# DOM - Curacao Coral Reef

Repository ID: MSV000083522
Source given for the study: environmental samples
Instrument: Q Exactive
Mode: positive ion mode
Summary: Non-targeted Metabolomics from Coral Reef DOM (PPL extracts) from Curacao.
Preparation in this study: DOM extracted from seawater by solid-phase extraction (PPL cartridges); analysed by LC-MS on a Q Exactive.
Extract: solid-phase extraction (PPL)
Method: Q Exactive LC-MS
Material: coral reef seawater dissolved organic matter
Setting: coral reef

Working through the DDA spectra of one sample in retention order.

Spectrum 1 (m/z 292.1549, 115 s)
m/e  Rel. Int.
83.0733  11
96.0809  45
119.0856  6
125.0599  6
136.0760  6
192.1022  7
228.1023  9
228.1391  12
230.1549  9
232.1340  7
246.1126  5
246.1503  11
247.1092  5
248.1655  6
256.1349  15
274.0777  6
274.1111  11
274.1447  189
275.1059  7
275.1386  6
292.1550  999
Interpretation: C16H22NO4+; most likely C16H21NO4 as [M+H]+. No structure assigned. Estimated probability 0.95.
Peak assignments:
  96.0809 C6H10N+
  228.1023 C14H14NO2+ (loss of C2H8O2)
  228.1391 C15H18NO+ (loss of CH2O2 + H2O)
  230.1549 C15H20NO+ (loss of CH2O3)
  274.1447 C16H20NO3+ (loss of H2O)
  292.1550 precursor
Structure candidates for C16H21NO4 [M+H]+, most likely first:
  0.19 O=C1CC2CC3C(=O)C4(O)N5CCCC13C4(C2)C(O)CC5
  0.12 O=C1C=C2C(O)(CCCN3CCC4=CCC(O)CC423)CO1
  0.69 something else

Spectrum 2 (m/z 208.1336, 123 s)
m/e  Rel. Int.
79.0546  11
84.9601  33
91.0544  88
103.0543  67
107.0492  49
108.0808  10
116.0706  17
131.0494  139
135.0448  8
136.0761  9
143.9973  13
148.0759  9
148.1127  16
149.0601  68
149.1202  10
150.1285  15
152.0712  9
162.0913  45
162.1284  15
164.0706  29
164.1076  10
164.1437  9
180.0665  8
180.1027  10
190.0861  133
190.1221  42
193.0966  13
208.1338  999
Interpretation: Composition C12H18NO2+; not identified further. Estimated probability 1.00.
Peak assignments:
  79.0546 C6H7+
  91.0544 C7H7+
  103.0543 C8H7+
  107.0492 C7H7O+
  108.0808 C7H10N+
  116.0706 C5H10NO2+ (loss of C7H8)
  131.0494 C9H7O+ (loss of C3H11NO)
  135.0448 C8H7O2+ (loss of C4H11N)
  136.0761 C8H10NO+ (loss of C4H8O)
  148.0759 C9H10NO+ (loss of C3H8O)
  148.1127 C10H14N+ (loss of C2H4O2)
  149.0601 C9H9O2+ (loss of C3H9N)
  150.1285 C10H16N+ (loss of C2H2O2)
  152.0712 C8H10NO2+ (loss of C4H8)
  162.0913 C10H12NO+ (loss of C2H6O)
  162.1284 C11H16N+ (loss of CH2O2)
  164.0706 C9H10NO2+ (loss of C3H8)
  164.1076 C10H14NO+ (loss of C2H4O)
  164.1437 C11H18N+ (loss of CO2)
  180.1027 C10H14NO2+ (loss of C2H4)
  190.1221 C12H16NO+ (loss of H2O)
  208.1338 precursor

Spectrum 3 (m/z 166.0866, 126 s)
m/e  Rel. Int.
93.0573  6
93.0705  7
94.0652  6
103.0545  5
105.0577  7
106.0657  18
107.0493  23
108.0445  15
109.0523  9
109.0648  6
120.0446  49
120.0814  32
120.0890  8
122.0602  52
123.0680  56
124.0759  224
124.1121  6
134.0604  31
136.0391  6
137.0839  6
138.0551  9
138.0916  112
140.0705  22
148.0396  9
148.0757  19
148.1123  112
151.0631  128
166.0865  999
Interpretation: Composition C9H12NO2+; not identified further. Estimated probability 1.00.
Peak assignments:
  106.0657 C7H8N+ (loss of C2H4O2)
  107.0493 C7H7O+ (loss of C2H5NO)
  108.0445 C6H6NO+ (loss of C3H6O)
  120.0446 C7H6NO+ (loss of C2H6O)
  120.0814 C8H10N+ (loss of CH2O2)
  122.0602 C7H8NO+ (loss of C2H4O)
  123.0680 C7H9NO+•
  124.0759 C7H10NO+ (loss of C2H2O)
  134.0604 C8H8NO+ (loss of CH4O)
  138.0916 C8H12NO+ (loss of CO)
  140.0705 C7H10NO2+ (loss of C2H2)
  148.0757 C9H10NO+ (loss of H2O)
  151.0631 C8H9NO2+•
  166.0865 precursor

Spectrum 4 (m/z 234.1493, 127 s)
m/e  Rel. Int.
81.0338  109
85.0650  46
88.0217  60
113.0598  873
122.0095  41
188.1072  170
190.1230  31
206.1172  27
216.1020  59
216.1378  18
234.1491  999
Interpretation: Composition C14H20NO2+; not identified further. Estimated probability 1.00.
Peak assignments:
  81.0338 C5H5O+
  85.0650 C5H9O+
  113.0598 C6H9O2+
  188.1072 C12H14NO+ (loss of C2H6O)
  234.1491 precursor

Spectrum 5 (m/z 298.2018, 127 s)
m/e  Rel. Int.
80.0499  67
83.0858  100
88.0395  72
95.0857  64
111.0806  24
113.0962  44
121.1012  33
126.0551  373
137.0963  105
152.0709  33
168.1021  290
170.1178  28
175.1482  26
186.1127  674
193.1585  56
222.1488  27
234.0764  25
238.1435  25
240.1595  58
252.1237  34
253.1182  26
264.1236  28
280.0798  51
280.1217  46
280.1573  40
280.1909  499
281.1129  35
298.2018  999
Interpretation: Composition C16H28NO4+; not identified further. Estimated probability 1.00.
Peak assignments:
  80.0499 C5H6N+
  83.0858 C6H11+
  88.0395 C3H6NO2+
  95.0857 C7H11+
  113.0962 C7H13O+
  121.1012 C9H13+
  126.0551 C6H8NO2+
  137.0963 C9H13O+
  152.0709 C8H10NO2+
  168.1021 C9H14NO2+
  170.1178 C9H16NO2+
  186.1127 C9H16NO3+
  193.1585 C13H21O+
  240.1595 C13H22NO3+ (loss of C3H6O)
  280.1909 C16H26NO3+ (loss of H2O)
  298.2018 precursor
